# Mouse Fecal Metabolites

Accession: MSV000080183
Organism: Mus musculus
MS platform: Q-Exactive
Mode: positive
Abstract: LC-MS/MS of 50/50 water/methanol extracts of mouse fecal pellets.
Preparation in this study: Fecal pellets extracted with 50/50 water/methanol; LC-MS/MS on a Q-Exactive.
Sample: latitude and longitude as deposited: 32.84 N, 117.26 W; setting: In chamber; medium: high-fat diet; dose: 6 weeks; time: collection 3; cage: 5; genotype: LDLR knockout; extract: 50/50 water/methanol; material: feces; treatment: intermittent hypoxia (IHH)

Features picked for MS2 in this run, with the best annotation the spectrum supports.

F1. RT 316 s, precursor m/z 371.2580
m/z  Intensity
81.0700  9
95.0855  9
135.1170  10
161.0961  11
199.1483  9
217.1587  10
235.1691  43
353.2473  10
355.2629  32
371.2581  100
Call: Level 3: C24H34O3 | [M+H]+ | CC(CCC(=O)O)C1CCC2C3=CC=C4CC(=O)CCC4(C)C3CCC21C or isomer.
Fragment ions: 95.0855 C7H11+; 135.1170 C10H15+; 161.0961 C11H13O+; 199.1483 C15H19+ (loss of C9H16O3); 217.1587 C15H21O+ (loss of C9H14O2); 235.1691 C15H23O2+ (loss of C9H12O); 353.2473 C24H33O2+ (loss of H2O); 371.2581 C24H35O3+ (precursor)

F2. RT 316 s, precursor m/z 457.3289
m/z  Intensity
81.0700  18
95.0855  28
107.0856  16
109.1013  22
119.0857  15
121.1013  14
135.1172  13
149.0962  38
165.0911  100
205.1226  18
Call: C29H45O4+; most likely C29H44O4 as [M+H]+. No structure assigned. Class: Prenol lipids. Estimated probability 0.75.
Candidates for C29H44O4 [M+H]+, with the chance of each: 0.15 CC(=CCCC(C)=CCCC1(C)CCc2c(C)c(O)c(C)c(C)c2O1)CCC=C(CO)CO; 0.05 CC(=CCCC1(C)CCc2c(C)c(O)c(C)c(C)c2O1)CCC=C(C)CCCC(C)C(=O)O (in silico); 0.80 other
Fragment ions: 81.0700 C6H9+; 95.0855 C7H11+; 107.0856 C8H11+; 109.1013 C8H13+; 119.0857 C9H11+; 121.1013 C9H13+; 135.1172 C10H15+; 149.0962 C10H13O+; 165.0911 C10H13O2+; 205.1226 C13H17O2+

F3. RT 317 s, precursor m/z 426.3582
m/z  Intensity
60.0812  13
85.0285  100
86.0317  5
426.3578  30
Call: Composition C25H48NO4+; not identified further. Class: Fatty Acyls. Estimated probability 1.00.
Fragment ions: 60.0812 C3H10N+; 85.0285 C4H5O2+; 426.3578 C25H48NO4+ (precursor)

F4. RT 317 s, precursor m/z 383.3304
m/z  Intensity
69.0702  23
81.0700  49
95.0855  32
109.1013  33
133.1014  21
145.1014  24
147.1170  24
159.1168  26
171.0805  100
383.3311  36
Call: Composition C27H43O+; not identified further. Class: Steroids and steroid derivatives. Estimated probability 1.00.
Fragment ions: 69.0702 C5H9+; 81.0700 C6H9+; 95.0855 C7H11+; 109.1013 C8H13+; 133.1014 C10H13+; 145.1014 C11H13+; 147.1170 C11H15+; 159.1168 C12H15+; 171.0805 C12H11O+; 383.3311 C27H43O+ (precursor)

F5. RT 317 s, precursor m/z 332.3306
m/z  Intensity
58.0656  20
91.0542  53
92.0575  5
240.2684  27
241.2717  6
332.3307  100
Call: Benzyl-dimethyl-tetradecylammonium, CCCCCCCCCCCCCC[N+](C)(C)Cc1ccccc1 or a close isomer (C23H42N, [M]+). Class: Benzene and substituted derivatives. Estimated probability 0.97.
Candidates for C23H42N [M]+, with the chance of each: 0.97 Benzyl-dimethyl-tetradecylammonium, CCCCCCCCCCCCCC[N+](C)(C)Cc1ccccc1; 0.03 other
Fragment ions: 58.0656 C3H8N+; 91.0542 C7H7+; 240.2684 C16H34N+ (loss of C7H8); 332.3307 C23H42N+ (precursor)

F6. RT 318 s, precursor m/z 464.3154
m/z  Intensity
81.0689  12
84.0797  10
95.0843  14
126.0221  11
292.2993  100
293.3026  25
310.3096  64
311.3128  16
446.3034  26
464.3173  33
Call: C23H47NO6P+; most likely C23H46NO6P as [M+H]+. No structure assigned. Class: Glycerophospholipids. Estimated probability 0.96.
Candidates for C23H46NO6P [M+H]+, with the chance of each: 0.13 CCCCCC=CCC=CCCCCCCCCNCCOP(=O)(O)OCC(O)CO (in silico); 0.87 other
Fragment ions: 81.0689 C6H9+; 84.0797 C5H10N+; 292.2993 C20H38N+ (loss of C3H9O6P); 310.3096 C20H40NO+ (loss of C3H7O5P); 446.3034 C23H45NO5P+ (loss of H2O); 464.3173 C23H47NO6P+ (precursor)

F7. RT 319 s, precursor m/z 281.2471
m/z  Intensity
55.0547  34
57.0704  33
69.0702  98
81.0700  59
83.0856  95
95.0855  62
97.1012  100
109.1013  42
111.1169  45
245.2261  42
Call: Composition C18H33O2+; not identified further. Class: Fatty Acyls. Estimated probability 1.00.
Fragment ions: 55.0547 C4H7+; 57.0704 C4H9+; 69.0702 C5H9+; 81.0700 C6H9+; 83.0856 C6H11+ (loss of C12H22O2); 95.0855 C7H11+ (loss of C11H22O2); 97.1012 C7H13+ (loss of C11H20O2); 109.1013 C8H13+ (loss of C10H20O2); 111.1169 C8H15+ (loss of C10H18O2); 245.2261 C18H29+ (loss of 2 H2O)

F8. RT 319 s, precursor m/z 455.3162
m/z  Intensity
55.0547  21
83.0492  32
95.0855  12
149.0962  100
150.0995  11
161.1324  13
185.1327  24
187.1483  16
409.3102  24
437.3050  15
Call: Composition C29H43O4+; not identified further. Estimated probability 0.97.
Fragment ions: 55.0547 C4H7+; 83.0492 C5H7O+; 95.0855 C7H11+; 149.0962 C10H13O+; 161.1324 C12H17+; 185.1327 C14H17+; 187.1483 C14H19+; 409.3102 C28H41O2+ (loss of CH2O2); 437.3050 C29H41O3+ (loss of H2O)

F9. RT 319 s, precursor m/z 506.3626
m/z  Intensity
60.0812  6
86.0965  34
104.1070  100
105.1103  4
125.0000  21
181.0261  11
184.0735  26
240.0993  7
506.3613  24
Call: [M+H]+ of LPC O-18:2, C26H52NO6P. Estimated probability 0.93.
Fragment ions: 60.0812 C3H10N+; 86.0965 C5H12N+; 104.1070 C5H14NO+; 125.0000 C2H6O4P+; 181.0261 C5H10O5P+; 184.0735 C5H15NO4P+; 240.0993 C8H19NO5P+; 506.3613 C26H53NO6P+ (precursor)

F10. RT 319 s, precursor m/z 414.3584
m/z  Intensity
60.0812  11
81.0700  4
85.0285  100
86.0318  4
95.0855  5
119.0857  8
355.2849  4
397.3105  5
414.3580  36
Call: [M+H]+ of CAR 17:0, C24H47NO4 (rule-based lipid annotation). Branching and the place of the chain on the backbone are not determined.
Fragment ions: 60.0812 C3H10N+; 81.0700 C6H9+; 85.0285 C4H5O2+; 95.0855 C7H11+; 119.0857 C9H11+; 355.2849 C21H39O4+ (loss of C3H9N); 414.3580 C24H48NO4+ (precursor)

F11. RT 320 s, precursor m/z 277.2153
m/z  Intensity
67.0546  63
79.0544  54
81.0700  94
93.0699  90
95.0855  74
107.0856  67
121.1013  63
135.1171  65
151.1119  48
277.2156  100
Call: Composition C18H29O2+; not identified further. Estimated probability 1.00.
Fragment ions: 67.0546 C5H7+; 79.0544 C6H7+ (loss of C12H22O2); 81.0700 C6H9+ (loss of C12H20O2); 93.0699 C7H9+ (loss of C11H20O2); 95.0855 C7H11+ (loss of C11H18O2); 107.0856 C8H11+ (loss of C10H18O2); 121.1013 C9H13+ (loss of C9H16O2); 135.1171 C10H15+ (loss of C8H14O2); 151.1119 C10H15O+ (loss of C8H14O); 277.2156 C18H29O2+ (precursor)

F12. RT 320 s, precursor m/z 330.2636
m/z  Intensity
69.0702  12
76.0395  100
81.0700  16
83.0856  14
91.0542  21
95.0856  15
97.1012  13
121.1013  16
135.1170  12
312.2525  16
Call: Level 2: 3-hydroxyhexadecanoyl glycine | C18H35NO4 | [M+H]+ | CCCCCCCCCCCCCC(O)CC(=O)NCC(=O)O The spectrum does not place double bonds or branches. Class: Carboxylic acids and derivatives.
Fragment ions: 69.0702 C5H9+; 76.0395 C2H6NO2+; 81.0700 C6H9+; 83.0856 C6H11+; 95.0856 C7H11+; 97.1012 C7H13+; 121.1013 C9H13+; 135.1170 C10H15+ (loss of C8H21NO4); 312.2525 C18H34NO3+ (loss of H2O)

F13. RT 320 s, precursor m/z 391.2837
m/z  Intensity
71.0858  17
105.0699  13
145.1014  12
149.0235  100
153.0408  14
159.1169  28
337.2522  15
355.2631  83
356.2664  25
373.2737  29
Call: Composition C24H39O4+; not identified further. Class: Steroids and steroid derivatives. Estimated probability 1.00.
Fragment ions: 71.0858 C5H11+; 105.0699 C8H9+; 145.1014 C11H13+; 149.0235 C8H5O3+; 159.1169 C12H15+; 337.2522 C24H33O+ (loss of 3 H2O); 355.2631 C24H35O2+ (loss of 2 H2O); 373.2737 C24H37O3+ (loss of H2O)

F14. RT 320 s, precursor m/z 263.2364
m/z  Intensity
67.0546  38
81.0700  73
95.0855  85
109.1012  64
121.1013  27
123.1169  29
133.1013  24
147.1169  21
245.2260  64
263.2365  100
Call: Composition C18H31O+; not identified further. Class: Fatty Acyls. Estimated probability 1.00.
Fragment ions: 67.0546 C5H7+ (loss of C13H24O); 81.0700 C6H9+ (loss of C12H22O); 95.0855 C7H11+ (loss of C11H20O); 109.1012 C8H13+ (loss of C10H18O); 121.1013 C9H13+ (loss of C9H18O); 123.1169 C9H15+ (loss of C9H16O); 133.1013 C10H13+ (loss of C8H18O); 147.1169 C11H15+ (loss of C7H16O); 245.2260 C18H29+ (loss of H2O); 263.2365 C18H31O+ (precursor)

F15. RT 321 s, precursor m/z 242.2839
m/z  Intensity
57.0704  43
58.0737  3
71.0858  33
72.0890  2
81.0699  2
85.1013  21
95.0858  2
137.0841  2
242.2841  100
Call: Composition C16H36N+; not identified further. Class: Organonitrogen compounds. Estimated probability 1.00.
Fragment ions: 57.0704 C4H9+ (loss of C12H27N); 71.0858 C5H11+ (loss of C11H25N); 85.1013 C6H13+ (loss of C10H23N); 242.2841 C16H36N+ (precursor)

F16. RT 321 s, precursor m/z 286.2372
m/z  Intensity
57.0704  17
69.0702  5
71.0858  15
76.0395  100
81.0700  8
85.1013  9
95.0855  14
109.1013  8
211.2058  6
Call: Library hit: Gly-C14:0; C16H31NO3; [M+H]+; C(CCCCCCCCCCC)CC(=O)NCC(=O)O. Branching and double-bond position are not determined by this spectrum. (Organic acids and derivatives > Carboxylic acids and derivatives).
Fragment ions: 57.0704 C4H9+; 69.0702 C5H9+; 71.0858 C5H11+; 76.0395 C2H6NO2+; 81.0700 C6H9+; 85.1013 C6H13+; 95.0855 C7H11+ (loss of C9H21NO3); 109.1013 C8H13+ (loss of C8H19NO3)

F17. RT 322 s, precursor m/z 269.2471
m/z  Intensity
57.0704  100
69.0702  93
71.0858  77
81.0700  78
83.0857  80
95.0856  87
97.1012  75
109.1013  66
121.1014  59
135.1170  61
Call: Composition C17H33O2+; not identified further. Class: Fatty Acyls. Estimated probability 1.00.
Candidates for C17H34O3 [M+H-H2O]+, with the chance of each: 0.07 methyl 7-hydroxyhexadecanoate, CCCCCCCCCC(O)CCCCCC(=O)OC; 0.07 methyl 10-hydroxyhexadecanoate, CCCCCCC(O)CCCCCCCCC(=O)OC; 0.06 methyl 8-hydroxyhexadecanoate, CCCCCCCCC(O)CCCCCCC(=O)OC; 0.05 methyl 6-hydroxyhexadecanoate, CCCCCCCCCCC(O)CCCCC(=O)OC; 0.03 methyl 9-hydroxyhexadecanoate, CCCCCCCC(O)CCCCCCCC(=O)OC; 0.72 other
Fragment ions: 57.0704 C4H9+; 69.0702 C5H9+; 71.0858 C5H11+ (loss of C12H22O2); 81.0700 C6H9+ (loss of C11H24O2); 83.0857 C6H11+ (loss of C11H22O2); 95.0856 C7H11+ (loss of C10H22O2); 97.1012 C7H13+ (loss of C10H20O2); 109.1013 C8H13+ (loss of C9H20O2); 121.1014 C9H13+ (loss of C8H20O2); 135.1170 C10H15+ (loss of C7H18O2)

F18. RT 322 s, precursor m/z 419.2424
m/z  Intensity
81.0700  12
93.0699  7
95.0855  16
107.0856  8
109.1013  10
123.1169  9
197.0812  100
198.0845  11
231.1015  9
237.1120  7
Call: Composition C24H35O6+; not identified further. Class: Prenol lipids. Estimated probability 1.00.
Fragment ions: 81.0700 C6H9+; 93.0699 C7H9+; 95.0855 C7H11+; 107.0856 C8H11+; 109.1013 C8H13+; 123.1169 C9H15+; 197.0812 C10H13O4+; 231.1015 C14H15O3+ (loss of C10H20O3); 237.1120 C13H17O4+ (loss of C11H18O2)

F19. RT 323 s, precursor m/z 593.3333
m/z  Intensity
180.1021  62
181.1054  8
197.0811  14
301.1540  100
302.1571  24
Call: Composition C33H45N4O6+; not identified further. Class: Tetrapyrroles and derivatives. Estimated probability 1.00.
Fragment ions: 180.1021 C10H14NO2+; 301.1540 C17H21N2O3+

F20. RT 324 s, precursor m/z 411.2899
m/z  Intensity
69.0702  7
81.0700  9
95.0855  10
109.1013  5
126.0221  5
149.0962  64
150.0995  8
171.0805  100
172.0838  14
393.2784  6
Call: Composition C27H39O3+; not identified further. Estimated probability 0.91.
Fragment ions: 69.0702 C5H9+; 81.0700 C6H9+; 95.0855 C7H11+; 109.1013 C8H13+; 149.0962 C10H13O+; 171.0805 C12H11O+; 393.2784 C27H37O2+ (loss of H2O)
